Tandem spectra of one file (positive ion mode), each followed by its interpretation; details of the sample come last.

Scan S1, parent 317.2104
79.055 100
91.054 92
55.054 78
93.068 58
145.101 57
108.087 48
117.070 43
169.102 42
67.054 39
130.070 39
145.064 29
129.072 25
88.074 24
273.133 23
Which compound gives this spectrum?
Ion formula C20H29O3+; adduct and structure open. (p = 0.99). Retention time: 441 s.
Peak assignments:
  m/z 169.102 C13H13+
  m/z 145.101 C11H13+
  m/z 117.070 C9H9+
  m/z 91.054 C7H7+
  m/z 79.055 C6H7+
  m/z 67.054 C5H7+
  m/z 55.054 C4H7+
Candidates, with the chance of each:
  PGI2, CCCCCC(O)C=CC1C(O)CC2OC(=CCCCC(=O)O)CC21 as [M+H-2H2O]+ (0.20)
  Prostaglandin H2, CCCCCC(O)C=CC1C2CC(OO2)C1CC=CCCCC(=O)O as [M+H-2H2O]+ (0.06)
  Prostaglandin E2, CCCCCC(O)C=CC1C(O)CC(=O)C1CC=CCCCC(=O)O as [M+H-2H2O]+ (0.05)
  PGD2 (LMFA03010004), CCCCCC(O)C=CC1C(=O)CC(O)C1CC=CCCCC(=O)O as [M+H-2H2O]+ (0.05)
  15-deoxy-PGJ2, CCCCCC=CC=C1C(=O)C=CC1CC=CCCCC(=O)O as [M+H]+ (0.04)
  none of these (0.60)

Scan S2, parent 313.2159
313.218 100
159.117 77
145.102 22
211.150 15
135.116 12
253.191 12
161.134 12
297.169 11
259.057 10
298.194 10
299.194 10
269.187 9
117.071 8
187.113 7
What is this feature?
Ion formula C21H29O2+; adduct and structure open. (p = 0.95). Retention time: 443 s.
Peak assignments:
  m/z 313.218 precursor
  m/z 298.194 C20H26O2+•
  m/z 211.150 C16H19+
  m/z 187.113 C13H15O+
  m/z 161.134 C12H17+
  m/z 159.117 C12H15+
  m/z 145.102 C11H13+
  m/z 135.116 C10H15+
  m/z 117.071 C9H9+

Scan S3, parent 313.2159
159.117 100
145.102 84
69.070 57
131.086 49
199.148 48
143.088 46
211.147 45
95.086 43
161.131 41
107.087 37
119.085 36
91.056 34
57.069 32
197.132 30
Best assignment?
Ion formula C21H29O2+; adduct and structure open. (p = 0.99). Retention time: 444 s.
Peak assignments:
  m/z 199.148 C15H19+
  m/z 197.132 C15H17+
  m/z 159.117 C12H15+
  m/z 145.102 C11H13+
  m/z 131.086 C10H11+
  m/z 119.085 C9H11+
  m/z 95.086 C7H11+
  m/z 69.070 C5H9+
  m/z 57.069 C4H9+
Candidates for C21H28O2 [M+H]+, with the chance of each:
  dydrogesterone, CC(=O)C1CCC2C3C=CC4=CC(=O)CCC4(C)C3CCC12C (0.14)
  none of these (0.86)

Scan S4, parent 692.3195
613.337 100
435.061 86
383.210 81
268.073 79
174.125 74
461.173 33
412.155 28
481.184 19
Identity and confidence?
No confident match or formula. Retention time: 444 s.

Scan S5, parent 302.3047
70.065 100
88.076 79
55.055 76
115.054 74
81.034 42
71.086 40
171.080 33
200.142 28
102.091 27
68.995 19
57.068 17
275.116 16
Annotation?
Likely formula C18H39NO2 ([M+H]+, ion C18H40NO2+). (p = 0.94). Retention time: 453 s.
Peak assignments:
  m/z 102.091 C5H12NO+
  m/z 88.076 C4H10NO+
  m/z 71.086 C5H11+
  m/z 70.065 C4H8N+
  m/z 55.055 C4H7+
Candidates, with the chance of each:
  2,2'-(Tetradecylimino)diethanol, CCCCCCCCCCCCCCN(CCO)CCO as [M+H]+ (0.41)
  stearic acid, CCCCCCCCCCCCCCCCCC(=O)O as [M+NH4]+ (0.04)
  none of these (0.55)

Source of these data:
Source: Tolypocladium inflatum
MS platform: 6545 Q-TOF LC/MS
Preparation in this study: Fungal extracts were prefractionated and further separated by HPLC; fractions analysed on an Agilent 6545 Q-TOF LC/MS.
Data set: Dataset Creation from GNPS Molcular Networking
Accession: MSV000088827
